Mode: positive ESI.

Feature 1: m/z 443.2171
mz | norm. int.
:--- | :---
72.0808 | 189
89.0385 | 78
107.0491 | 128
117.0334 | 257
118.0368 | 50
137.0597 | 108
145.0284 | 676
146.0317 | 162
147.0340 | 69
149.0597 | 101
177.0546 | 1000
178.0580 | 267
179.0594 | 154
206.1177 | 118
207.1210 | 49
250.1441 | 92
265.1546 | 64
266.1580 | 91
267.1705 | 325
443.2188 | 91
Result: The ion is C24H31N2O6+. Likely class: Cinnamic acids and derivatives. (p = 0.95). Observed at 2.6 min.
Annotated peaks: 443.2188 = precursor; 267.1705 = C14H23N2O3+; 265.1546 = C14H21N2O3+; 250.1441 = C14H20NO3+; 206.1177 = C12H16NO2+; 177.0546 = C10H9O3+; 149.0597 = C9H9O2+; 145.0284 = C9H5O2+; 137.0597 = C8H9O2+; 117.0334 = C8H5O+; 107.0491 = C7H7O+; 89.0385 = C7H5+; 72.0808 = C4H10N+

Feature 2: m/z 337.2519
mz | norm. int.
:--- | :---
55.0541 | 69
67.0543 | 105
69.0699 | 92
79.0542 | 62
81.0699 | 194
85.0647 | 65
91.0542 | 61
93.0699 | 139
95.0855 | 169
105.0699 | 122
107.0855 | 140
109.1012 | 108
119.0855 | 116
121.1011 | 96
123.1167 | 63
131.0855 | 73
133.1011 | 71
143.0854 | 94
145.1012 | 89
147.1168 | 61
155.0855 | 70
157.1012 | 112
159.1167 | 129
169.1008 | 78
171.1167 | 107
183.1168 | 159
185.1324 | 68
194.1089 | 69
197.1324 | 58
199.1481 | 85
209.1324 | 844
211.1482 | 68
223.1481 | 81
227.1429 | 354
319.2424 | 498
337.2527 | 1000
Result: The ion is C24H33O+. Possibly formed in the source. (p = 0.92). Observed at 2.8 min.
Annotated peaks: 337.2527 = precursor; 319.2424 = C24H31+ (loss of H2O); 227.1429 = C16H19O+; 223.1481 = C17H19+; 211.1482 = C16H19+; 209.1324 = C16H17+; 199.1481 = C15H19+; 197.1324 = C15H17+; 185.1324 = C14H17+; 183.1168 = C14H15+; 171.1167 = C13H15+; 169.1008 = C13H13+; 159.1167 = C12H15+; 157.1012 = C12H13+; 155.0855 = C12H11+; 147.1168 = C11H15+; 145.1012 = C11H13+; 143.0854 = C11H11+; 133.1011 = C10H13+; 131.0855 = C10H11+; 123.1167 = C9H15+; 121.1011 = C9H13+; 119.0855 = C9H11+; 109.1012 = C8H13+; 107.0855 = C8H11+; 105.0699 = C8H9+; 95.0855 = C7H11+; 93.0699 = C7H9+; 91.0542 = C7H7+; 85.0647 = C5H9O+; 81.0699 = C6H9+; 79.0542 = C6H7+; 69.0699 = C5H9+; 67.0543 = C5H7+; 55.0541 = C4H7+

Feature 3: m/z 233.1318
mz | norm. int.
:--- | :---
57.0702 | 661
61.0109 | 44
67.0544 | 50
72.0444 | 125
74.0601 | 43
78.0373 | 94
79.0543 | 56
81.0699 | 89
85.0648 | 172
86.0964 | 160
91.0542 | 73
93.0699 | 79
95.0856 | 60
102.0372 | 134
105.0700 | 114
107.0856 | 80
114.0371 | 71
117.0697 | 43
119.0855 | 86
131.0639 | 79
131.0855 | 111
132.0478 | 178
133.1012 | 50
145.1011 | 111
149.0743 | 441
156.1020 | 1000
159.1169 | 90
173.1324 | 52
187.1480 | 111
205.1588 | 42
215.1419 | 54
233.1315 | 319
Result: C10H21N2O2S+; most likely C10H20N2O2S as [M+H]+. No structure assigned. Likely class: Carboxylic acids and derivatives. (p = 0.95). Observed at 2.6 min.
Chance of each structure for C10H20N2O2S [M+H]+: CCC(C)C(=O)NCCC(=O)NCCS (in silico) 15%; other 85%
Annotated peaks: 233.1315 = precursor; 156.1020 = C8H14NO2+ (loss of C2H7NS); 149.0743 = C5H13N2OS+ (loss of C5H8O); 133.1012 = C10H13+; 132.0478 = C5H10NOS+; 131.0855 = C10H11+; 131.0639 = C5H11N2S+; 119.0855 = C9H11+; 117.0697 = C9H9+; 114.0371 = C5H8NS+; 107.0856 = C8H11+; 105.0700 = C8H9+; 102.0372 = C4H8NS+; 95.0856 = C7H11+; 93.0699 = C7H9+; 91.0542 = C7H7+; 86.0964 = C5H12N+; 85.0648 = C5H9O+; 81.0699 = C6H9+; 79.0543 = C6H7+; 78.0373 = C2H8NS+; 74.0601 = C3H8NO+; 72.0444 = C3H6NO+; 67.0544 = C5H7+; 61.0109 = C2H5S+; 57.0702 = C4H9+

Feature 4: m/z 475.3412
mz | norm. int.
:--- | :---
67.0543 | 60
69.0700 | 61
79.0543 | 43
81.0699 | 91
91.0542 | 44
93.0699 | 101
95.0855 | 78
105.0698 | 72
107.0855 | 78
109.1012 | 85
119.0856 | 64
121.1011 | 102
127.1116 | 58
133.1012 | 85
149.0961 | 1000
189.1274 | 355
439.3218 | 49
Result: Ion formula probably C29H47O5+. (p = 0.78). Observed at 2.9 min.
Annotated peaks: 439.3218 = C29H43O3+ (loss of 2 H2O); 189.1274 = C13H17O+; 149.0961 = C10H13O+; 133.1012 = C10H13+; 127.1116 = C8H15O+; 121.1011 = C9H13+; 119.0856 = C9H11+; 109.1012 = C8H13+; 107.0855 = C8H11+; 105.0698 = C8H9+; 95.0855 = C7H11+; 93.0699 = C7H9+; 91.0542 = C7H7+; 81.0699 = C6H9+; 79.0543 = C6H7+; 69.0700 = C5H9+; 67.0543 = C5H7+

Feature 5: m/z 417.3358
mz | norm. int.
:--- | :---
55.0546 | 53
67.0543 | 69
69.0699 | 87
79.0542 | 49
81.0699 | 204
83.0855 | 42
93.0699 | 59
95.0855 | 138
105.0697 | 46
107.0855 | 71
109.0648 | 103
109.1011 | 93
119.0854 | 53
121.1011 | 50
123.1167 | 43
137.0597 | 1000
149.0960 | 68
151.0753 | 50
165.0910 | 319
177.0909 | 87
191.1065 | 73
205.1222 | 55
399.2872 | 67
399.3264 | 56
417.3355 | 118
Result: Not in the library, but it fragments like Vitamin D3 (C=C1CCC(O)CC1=CC=C1CCCC2(C)C1CCC2C(C)CCCC(C)C) offset by +31.9898 = +O2. That gives C27H44O3 ([M+H]+). The scaffold is a hypothesis. Observed at 3.2 min.
Annotated peaks: 417.3355 = precursor; 205.1222 = C13H17O2+; 191.1065 = C12H15O2+; 177.0909 = C11H13O2+; 165.0910 = C10H13O2+; 151.0753 = C9H11O2+; 137.0597 = C8H9O2+; 123.1167 = C9H15+; 121.1011 = C9H13+; 119.0854 = C9H11+; 109.1011 = C8H13+; 107.0855 = C8H11+; 105.0697 = C8H9+; 95.0855 = C7H11+; 93.0699 = C7H9+; 83.0855 = C6H11+; 81.0699 = C6H9+; 79.0542 = C6H7+; 69.0699 = C5H9+; 67.0543 = C5H7+; 55.0546 = C4H7+

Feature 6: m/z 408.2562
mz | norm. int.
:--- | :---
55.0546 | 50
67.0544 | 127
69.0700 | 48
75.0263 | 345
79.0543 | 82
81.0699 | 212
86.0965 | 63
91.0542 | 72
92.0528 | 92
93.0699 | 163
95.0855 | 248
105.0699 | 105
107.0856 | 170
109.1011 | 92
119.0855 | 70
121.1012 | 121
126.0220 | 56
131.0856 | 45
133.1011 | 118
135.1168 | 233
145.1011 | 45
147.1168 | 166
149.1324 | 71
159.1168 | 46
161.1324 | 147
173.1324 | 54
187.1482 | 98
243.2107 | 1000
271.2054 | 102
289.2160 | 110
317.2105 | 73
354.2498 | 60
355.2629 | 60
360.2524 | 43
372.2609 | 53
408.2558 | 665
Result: Ion formula probably C23H38NO3S+. (p = 0.57). Observed at 3.0 min.
Annotated peaks: 408.2558 = precursor; 360.2524 = C22H34NO3+ (loss of CH4S); 317.2105 = C20H29O3+ (loss of C3H9NS); 289.2160 = C19H29O2+; 271.2054 = C19H27O+; 243.2107 = C18H27+; 187.1482 = C14H19+; 173.1324 = C13H17+; 161.1324 = C12H17+; 159.1168 = C12H15+; 149.1324 = C11H17+; 147.1168 = C11H15+; 145.1011 = C11H13+; 135.1168 = C10H15+; 133.1011 = C10H13+; 131.0856 = C10H11+; 126.0220 = C2H8NO3S+; 121.1012 = C9H13+; 119.0855 = C9H11+; 109.1011 = C8H13+; 107.0856 = C8H11+; 105.0699 = C8H9+; 95.0855 = C7H11+; 93.0699 = C7H9+; 92.0528 = C3H10NS+; 91.0542 = C7H7+; 86.0965 = C5H12N+; 81.0699 = C6H9+; 79.0543 = C6H7+; 75.0263 = C3H7S+; 69.0700 = C5H9+; 67.0544 = C5H7+; 55.0546 = C4H7+

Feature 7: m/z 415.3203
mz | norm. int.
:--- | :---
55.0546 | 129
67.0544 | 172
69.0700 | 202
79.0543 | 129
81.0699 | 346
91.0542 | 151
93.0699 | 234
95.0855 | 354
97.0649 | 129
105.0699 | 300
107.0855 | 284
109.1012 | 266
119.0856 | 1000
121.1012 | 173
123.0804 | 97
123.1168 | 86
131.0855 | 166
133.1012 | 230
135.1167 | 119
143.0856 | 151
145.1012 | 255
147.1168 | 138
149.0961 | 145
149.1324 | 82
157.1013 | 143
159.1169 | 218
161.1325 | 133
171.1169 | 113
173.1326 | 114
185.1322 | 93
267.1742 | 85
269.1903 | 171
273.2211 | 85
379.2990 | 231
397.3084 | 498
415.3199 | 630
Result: The ion is C27H43O3+. (p = 1.00). Observed at 3.0 min.
Annotated peaks: 415.3199 = precursor; 379.2990 = C27H39O+ (loss of 2 H2O); 273.2211 = C19H29O+; 269.1903 = C19H25O+; 185.1322 = C14H17+; 173.1326 = C13H17+; 171.1169 = C13H15+; 161.1325 = C12H17+; 159.1169 = C12H15+; 157.1013 = C12H13+; 149.1324 = C11H17+; 149.0961 = C10H13O+; 147.1168 = C11H15+; 145.1012 = C11H13+; 143.0856 = C11H11+; 135.1167 = C10H15+; 133.1012 = C10H13+; 131.0855 = C10H11+; 123.1168 = C9H15+; 123.0804 = C8H11O+; 121.1012 = C9H13+; 119.0856 = C9H11+; 109.1012 = C8H13+; 107.0855 = C8H11+; 105.0699 = C8H9+; 97.0649 = C6H9O+; 95.0855 = C7H11+; 93.0699 = C7H9+; 91.0542 = C7H7+; 81.0699 = C6H9+; 79.0543 = C6H7+; 69.0700 = C5H9+; 67.0544 = C5H7+; 55.0546 = C4H7+

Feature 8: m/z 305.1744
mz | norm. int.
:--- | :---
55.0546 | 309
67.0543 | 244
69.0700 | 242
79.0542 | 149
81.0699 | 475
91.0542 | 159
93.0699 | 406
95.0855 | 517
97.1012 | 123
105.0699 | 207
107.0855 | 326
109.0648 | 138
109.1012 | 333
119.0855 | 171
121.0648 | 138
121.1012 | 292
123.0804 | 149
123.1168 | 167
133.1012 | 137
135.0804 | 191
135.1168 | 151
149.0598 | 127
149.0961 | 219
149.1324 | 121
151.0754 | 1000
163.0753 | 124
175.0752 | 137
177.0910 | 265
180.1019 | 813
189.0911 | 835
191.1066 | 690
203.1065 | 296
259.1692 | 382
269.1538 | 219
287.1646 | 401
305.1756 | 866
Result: The ion is C18H25O4+. (p = 1.00). Observed at 2.7 min.
Annotated peaks: 305.1756 = precursor; 287.1646 = C18H23O3+ (loss of H2O); 269.1538 = C18H21O2+ (loss of 2 H2O); 259.1692 = C17H23O2+ (loss of CH2O2); 203.1065 = C13H15O2+; 191.1066 = C12H15O2+; 189.0911 = C12H13O2+; 177.0910 = C11H13O2+; 175.0752 = C11H11O2+; 163.0753 = C10H11O2+; 151.0754 = C9H11O2+; 149.1324 = C11H17+; 149.0961 = C10H13O+; 149.0598 = C9H9O2+; 135.1168 = C10H15+; 135.0804 = C9H11O+; 133.1012 = C10H13+; 123.1168 = C9H15+; 123.0804 = C8H11O+; 121.1012 = C9H13+; 121.0648 = C8H9O+; 119.0855 = C9H11+; 109.1012 = C8H13+; 109.0648 = C7H9O+; 107.0855 = C8H11+; 105.0699 = C8H9+; 97.1012 = C7H13+; 95.0855 = C7H11+; 93.0699 = C7H9+; 91.0542 = C7H7+; 81.0699 = C6H9+; 79.0542 = C6H7+; 69.0700 = C5H9+; 67.0543 = C5H7+; 55.0546 = C4H7+

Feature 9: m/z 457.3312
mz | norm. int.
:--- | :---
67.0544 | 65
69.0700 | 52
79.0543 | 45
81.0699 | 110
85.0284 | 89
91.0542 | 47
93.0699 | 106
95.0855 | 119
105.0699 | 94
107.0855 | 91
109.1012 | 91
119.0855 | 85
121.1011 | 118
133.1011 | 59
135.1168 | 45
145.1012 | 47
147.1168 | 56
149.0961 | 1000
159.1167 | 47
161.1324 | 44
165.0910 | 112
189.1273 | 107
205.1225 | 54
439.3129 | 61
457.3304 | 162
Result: The ion is C29H45O4+. Likely class: Prenol lipids. (p = 1.00). Observed at 3.0 min.
Annotated peaks: 457.3304 = precursor; 205.1225 = C13H17O2+; 189.1273 = C13H17O+; 165.0910 = C10H13O2+; 161.1324 = C12H17+; 159.1167 = C12H15+; 149.0961 = C10H13O+; 147.1168 = C11H15+; 145.1012 = C11H13+; 135.1168 = C10H15+; 133.1011 = C10H13+; 121.1011 = C9H13+; 119.0855 = C9H11+; 109.1012 = C8H13+; 107.0855 = C8H11+; 105.0699 = C8H9+; 95.0855 = C7H11+; 93.0699 = C7H9+; 91.0542 = C7H7+; 85.0284 = C4H5O2+; 81.0699 = C6H9+; 79.0543 = C6H7+; 69.0700 = C5H9+; 67.0544 = C5H7+

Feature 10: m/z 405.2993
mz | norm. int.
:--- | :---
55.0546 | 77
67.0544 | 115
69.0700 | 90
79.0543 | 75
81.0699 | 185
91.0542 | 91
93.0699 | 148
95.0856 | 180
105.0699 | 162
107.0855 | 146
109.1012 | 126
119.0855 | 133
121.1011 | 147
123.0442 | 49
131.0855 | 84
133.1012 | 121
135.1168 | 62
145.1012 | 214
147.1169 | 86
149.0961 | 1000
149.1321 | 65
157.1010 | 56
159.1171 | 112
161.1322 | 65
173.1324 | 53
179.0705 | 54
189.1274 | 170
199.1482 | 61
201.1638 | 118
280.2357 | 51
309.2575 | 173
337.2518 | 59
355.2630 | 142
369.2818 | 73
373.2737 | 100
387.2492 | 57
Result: Ion formula probably C25H41O4+. (p = 0.69). Observed at 3.1 min.
Annotated peaks: 373.2737 = C24H37O3+ (loss of CH4O); 355.2630 = C24H35O2+ (loss of CH6O2); 337.2518 = C24H33O+ (loss of CH8O3); 309.2575 = C23H33+ (loss of C2H8O4); 201.1638 = C15H21+; 199.1482 = C15H19+; 189.1274 = C13H17O+; 179.0705 = C10H11O3+; 173.1324 = C13H17+; 161.1322 = C12H17+; 159.1171 = C12H15+; 157.1010 = C12H13+; 149.1321 = C11H17+; 149.0961 = C10H13O+; 147.1169 = C11H15+; 145.1012 = C11H13+; 135.1168 = C10H15+; 133.1012 = C10H13+; 131.0855 = C10H11+; 123.0442 = C7H7O2+; 121.1011 = C9H13+; 119.0855 = C9H11+; 109.1012 = C8H13+; 107.0855 = C8H11+; 105.0699 = C8H9+; 95.0856 = C7H11+; 93.0699 = C7H9+; 91.0542 = C7H7+; 81.0699 = C6H9+; 79.0543 = C6H7+; 69.0700 = C5H9+; 67.0544 = C5H7+; 55.0546 = C4H7+

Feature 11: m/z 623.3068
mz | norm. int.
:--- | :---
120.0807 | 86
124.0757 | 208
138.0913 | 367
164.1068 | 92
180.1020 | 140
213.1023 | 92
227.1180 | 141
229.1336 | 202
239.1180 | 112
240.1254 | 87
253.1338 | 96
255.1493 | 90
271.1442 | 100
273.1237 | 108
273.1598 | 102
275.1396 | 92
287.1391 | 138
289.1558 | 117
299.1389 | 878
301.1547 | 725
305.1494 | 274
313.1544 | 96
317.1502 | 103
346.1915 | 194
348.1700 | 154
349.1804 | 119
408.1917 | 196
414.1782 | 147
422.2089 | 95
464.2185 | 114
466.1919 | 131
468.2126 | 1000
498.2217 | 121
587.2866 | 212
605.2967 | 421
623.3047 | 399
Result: C33H43N4O8+; most likely C33H42N4O8 as [M+H]+. No structure assigned. Likely class: Tetrapyrroles and derivatives. (p = 0.92). Observed at 2.7 min.
Annotated peaks: 623.3047 = precursor; 605.2967 = C33H41N4O7+ (loss of H2O); 587.2866 = C33H39N4O6+ (loss of 2 H2O); 498.2217 = C26H32N3O7+; 468.2126 = C25H30N3O6+; 464.2185 = C26H30N3O5+; 414.1782 = C22H26N2O6+•; 408.1917 = C23H26N3O4+; 349.1804 = C23H25O3+; 348.1700 = C21H22N3O2+; 346.1915 = C22H24N3O+; 317.1502 = C17H21N2O4+; 313.1544 = C18H21N2O3+; 305.1494 = C16H21N2O4+; 301.1547 = C17H21N2O3+; 299.1389 = C17H19N2O3+; 287.1391 = C16H19N2O3+; 275.1396 = C15H19N2O3+; 273.1598 = C16H21N2O2+; 273.1237 = C15H17N2O3+; 271.1442 = C16H19N2O2+; 255.1493 = C16H19N2O+; 253.1338 = C16H17N2O+; 239.1180 = C15H15N2O+; 229.1336 = C14H17N2O+; 227.1180 = C14H15N2O+; 213.1023 = C13H13N2O+; 180.1020 = C10H14NO2+; 164.1068 = C10H14NO+; 138.0913 = C8H12NO+; 124.0757 = C7H10NO+; 120.0807 = C8H10N+

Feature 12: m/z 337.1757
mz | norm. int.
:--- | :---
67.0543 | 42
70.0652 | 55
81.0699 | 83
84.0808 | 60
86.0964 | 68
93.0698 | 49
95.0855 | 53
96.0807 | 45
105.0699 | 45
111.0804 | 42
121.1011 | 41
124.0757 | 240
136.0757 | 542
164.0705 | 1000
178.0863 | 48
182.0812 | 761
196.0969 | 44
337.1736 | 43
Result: The ion is C17H25N2O5+. This ion alone may not settle the call. (p = 0.95). Observed at 2.5 min.
Annotated peaks: 337.1736 = precursor; 196.0969 = C10H14NO3+; 182.0812 = C9H12NO3+; 178.0863 = C10H12NO2+; 164.0705 = C9H10NO2+; 136.0757 = C8H10NO+; 124.0757 = C7H10NO+; 121.1011 = C9H13+; 111.0804 = C7H11O+; 105.0699 = C8H9+; 96.0807 = C6H10N+; 95.0855 = C7H11+; 93.0698 = C7H9+; 86.0964 = C5H12N+; 84.0808 = C5H10N+; 81.0699 = C6H9+; 70.0652 = C4H8N+; 67.0543 = C5H7+

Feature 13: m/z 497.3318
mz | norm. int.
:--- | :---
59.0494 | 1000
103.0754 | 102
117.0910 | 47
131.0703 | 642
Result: The ion is C24H49O10+. (p = 0.97). Observed at 2.8 min.
Annotated peaks: 131.0703 = C6H11O3+; 117.0910 = C6H13O2+; 103.0754 = C5H11O2+; 59.0494 = C3H7O+

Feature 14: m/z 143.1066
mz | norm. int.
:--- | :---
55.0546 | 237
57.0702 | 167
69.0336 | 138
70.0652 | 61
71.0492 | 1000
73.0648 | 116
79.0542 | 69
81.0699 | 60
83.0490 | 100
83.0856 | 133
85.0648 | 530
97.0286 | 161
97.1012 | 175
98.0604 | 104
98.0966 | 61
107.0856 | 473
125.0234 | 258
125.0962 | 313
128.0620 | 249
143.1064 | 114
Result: C8H15O2+; most likely C8H14O2 as [M+H]+. No structure assigned. (p = 0.86). Observed at 2.9 min.
Annotated peaks: 143.1064 = precursor; 125.0962 = C8H13O+ (loss of H2O); 107.0856 = C8H11+ (loss of 2 H2O); 97.1012 = C7H13+ (loss of CH2O2); 85.0648 = C5H9O+ (loss of C3H6O); 83.0856 = C6H11+ (loss of C2H4O2); 83.0490 = C5H7O+ (loss of C3H8O); 81.0699 = C6H9+ (loss of C2H6O2); 79.0542 = C6H7+ (loss of C2H8O2); 73.0648 = C4H9O+ (loss of C4H6O); 71.0492 = C4H7O+ (loss of C4H8O); 69.0336 = C4H5O+ (loss of C4H10O); 57.0702 = C4H9+ (loss of C4H6O2); 55.0546 = C4H7+ (loss of C4H8O2)

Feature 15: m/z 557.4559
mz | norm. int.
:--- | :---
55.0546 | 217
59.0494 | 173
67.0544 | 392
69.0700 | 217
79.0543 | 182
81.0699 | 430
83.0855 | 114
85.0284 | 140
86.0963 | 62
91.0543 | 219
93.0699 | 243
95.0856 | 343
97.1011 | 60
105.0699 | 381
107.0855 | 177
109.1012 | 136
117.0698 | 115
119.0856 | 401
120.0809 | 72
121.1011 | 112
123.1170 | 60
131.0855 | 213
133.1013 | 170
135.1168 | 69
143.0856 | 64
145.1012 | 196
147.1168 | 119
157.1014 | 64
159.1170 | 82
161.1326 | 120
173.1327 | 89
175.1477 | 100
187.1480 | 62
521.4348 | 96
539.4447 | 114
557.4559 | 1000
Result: Formula only (level 4): ion C36H61O4+; adduct uncertain. Observed at 3.0 min.
Annotated peaks: 557.4559 = precursor; 539.4447 = C36H59O3+ (loss of H2O); 521.4348 = C36H57O2+ (loss of 2 H2O); 187.1480 = C14H19+; 175.1477 = C13H19+; 173.1327 = C13H17+; 161.1326 = C12H17+; 159.1170 = C12H15+; 157.1014 = C12H13+; 147.1168 = C11H15+; 145.1012 = C11H13+; 143.0856 = C11H11+; 135.1168 = C10H15+; 133.1013 = C10H13+; 131.0855 = C10H11+; 123.1170 = C9H15+; 121.1011 = C9H13+; 119.0856 = C9H11+; 117.0698 = C9H9+; 109.1012 = C8H13+; 107.0855 = C8H11+; 105.0699 = C8H9+; 97.1011 = C7H13+; 95.0856 = C7H11+; 93.0699 = C7H9+; 91.0543 = C7H7+; 85.0284 = C4H5O2+; 83.0855 = C6H11+; 81.0699 = C6H9+; 79.0543 = C6H7+; 69.0700 = C5H9+; 67.0544 = C5H7+; 59.0494 = C3H7O+; 55.0546 = C4H7+

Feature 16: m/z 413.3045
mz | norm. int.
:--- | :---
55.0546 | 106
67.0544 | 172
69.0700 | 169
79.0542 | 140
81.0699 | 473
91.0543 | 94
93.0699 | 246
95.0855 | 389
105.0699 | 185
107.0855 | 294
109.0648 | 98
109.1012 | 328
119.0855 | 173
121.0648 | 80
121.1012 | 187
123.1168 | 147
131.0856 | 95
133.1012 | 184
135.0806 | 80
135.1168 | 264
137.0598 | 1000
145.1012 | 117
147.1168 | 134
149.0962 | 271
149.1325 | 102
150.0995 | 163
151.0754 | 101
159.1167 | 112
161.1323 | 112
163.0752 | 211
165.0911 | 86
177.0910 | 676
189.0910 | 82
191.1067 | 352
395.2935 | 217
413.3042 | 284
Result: The ion is C27H41O3+. Likely class: Prenol lipids. (p = 1.00). Observed at 3.1 min.
Annotated peaks: 413.3042 = precursor; 395.2935 = C27H39O2+ (loss of H2O); 191.1067 = C12H15O2+; 189.0910 = C12H13O2+; 177.0910 = C11H13O2+; 165.0911 = C10H13O2+; 163.0752 = C10H11O2+; 161.1323 = C12H17+; 159.1167 = C12H15+; 151.0754 = C9H11O2+; 149.1325 = C11H17+; 149.0962 = C10H13O+; 147.1168 = C11H15+; 145.1012 = C11H13+; 137.0598 = C8H9O2+; 135.1168 = C10H15+; 135.0806 = C9H11O+; 133.1012 = C10H13+; 131.0856 = C10H11+; 123.1168 = C9H15+; 121.1012 = C9H13+; 121.0648 = C8H9O+; 119.0855 = C9H11+; 109.1012 = C8H13+; 109.0648 = C7H9O+; 107.0855 = C8H11+; 105.0699 = C8H9+; 95.0855 = C7H11+; 93.0699 = C7H9+; 91.0543 = C7H7+; 81.0699 = C6H9+; 79.0542 = C6H7+; 69.0700 = C5H9+; 67.0544 = C5H7+; 55.0546 = C4H7+

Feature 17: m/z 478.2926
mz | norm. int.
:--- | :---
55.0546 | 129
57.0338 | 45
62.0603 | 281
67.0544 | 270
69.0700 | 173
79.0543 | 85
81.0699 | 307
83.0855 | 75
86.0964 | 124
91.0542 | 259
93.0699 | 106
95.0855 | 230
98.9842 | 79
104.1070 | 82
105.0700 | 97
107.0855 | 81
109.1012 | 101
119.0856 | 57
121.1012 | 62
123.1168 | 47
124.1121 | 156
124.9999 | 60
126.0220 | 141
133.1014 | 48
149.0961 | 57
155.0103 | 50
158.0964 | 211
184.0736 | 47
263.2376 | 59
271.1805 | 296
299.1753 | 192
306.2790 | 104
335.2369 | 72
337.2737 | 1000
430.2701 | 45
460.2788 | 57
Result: [M+H]+ of LPE 18:2, C23H44NO7P (rule-based lipid annotation). Observed at 3.0 min.
Annotated peaks: 430.2701 = C22H41NO5P+ (loss of CH4O2); 337.2737 = C21H37O3+; 306.2790 = C20H36NO+; 263.2376 = C18H31O+; 158.0964 = C11H12N+; 155.0103 = C3H8O5P+; 149.0961 = C10H13O+; 133.1014 = C10H13+; 124.1121 = C8H14N+; 123.1168 = C9H15+; 121.1012 = C9H13+; 119.0856 = C9H11+; 109.1012 = C8H13+; 107.0855 = C8H11+; 105.0700 = C8H9+; 98.9842 = H4O4P+; 95.0855 = C7H11+; 93.0699 = C7H9+; 91.0542 = C7H7+; 83.0855 = C6H11+; 81.0699 = C6H9+; 79.0543 = C6H7+; 69.0700 = C5H9+; 67.0544 = C5H7+; 62.0603 = C2H8NO+; 57.0338 = C3H5O+; 55.0546 = C4H7+

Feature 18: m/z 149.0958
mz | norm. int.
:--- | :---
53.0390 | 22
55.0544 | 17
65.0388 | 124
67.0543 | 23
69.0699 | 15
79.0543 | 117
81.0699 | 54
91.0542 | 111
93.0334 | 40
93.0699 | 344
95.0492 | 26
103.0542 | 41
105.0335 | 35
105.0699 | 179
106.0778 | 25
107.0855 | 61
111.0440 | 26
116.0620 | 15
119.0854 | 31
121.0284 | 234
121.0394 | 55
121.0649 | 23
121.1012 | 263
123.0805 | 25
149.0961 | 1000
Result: The ion is C10H13O+. (p = 1.00) Co-elutes with scan 16, which gives this ion as a fragment: possibly formed in the source. Observed at 3.1 min.
Annotated peaks: 149.0961 = precursor; 123.0805 = C8H11O+ (loss of C2H2); 121.1012 = C9H13+ (loss of CO); 121.0649 = C8H9O+ (loss of C2H4); 119.0854 = C9H11+ (loss of CH2O); 107.0855 = C8H11+ (loss of C2H2O); 105.0699 = C8H9+ (loss of C2H4O); 105.0335 = C7H5O+ (loss of C3H8); 103.0542 = C8H7+ (loss of C2H6O); 95.0492 = C6H7O+ (loss of C4H6); 93.0699 = C7H9+ (loss of C3H4O); 93.0334 = C6H5O+ (loss of C4H8); 91.0542 = C7H7+ (loss of C3H6O); 81.0699 = C6H9+ (loss of C4H4O); 79.0543 = C6H7+ (loss of C4H6O); 69.0699 = C5H9+ (loss of C5H4O); 67.0543 = C5H7+ (loss of C5H6O); 65.0388 = C5H5+ (loss of C5H8O); 55.0544 = C4H7+ (loss of C6H6O); 53.0390 = C4H5+ (loss of C6H8O)

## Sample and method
Organism: Mus musculus
Acquired on: Q Exactive
Study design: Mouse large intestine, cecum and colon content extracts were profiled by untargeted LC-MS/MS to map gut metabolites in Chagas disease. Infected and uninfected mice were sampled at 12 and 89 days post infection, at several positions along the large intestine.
Sample: time: 89 days post infection; material: colon contents; treatment: Trypanosoma cruzi infection; method: reverse phase C8, positive ESI, Q Exactive Plus, ddMS2
Dataset: Mice GIMap Large-Intestine Positive
MassIVE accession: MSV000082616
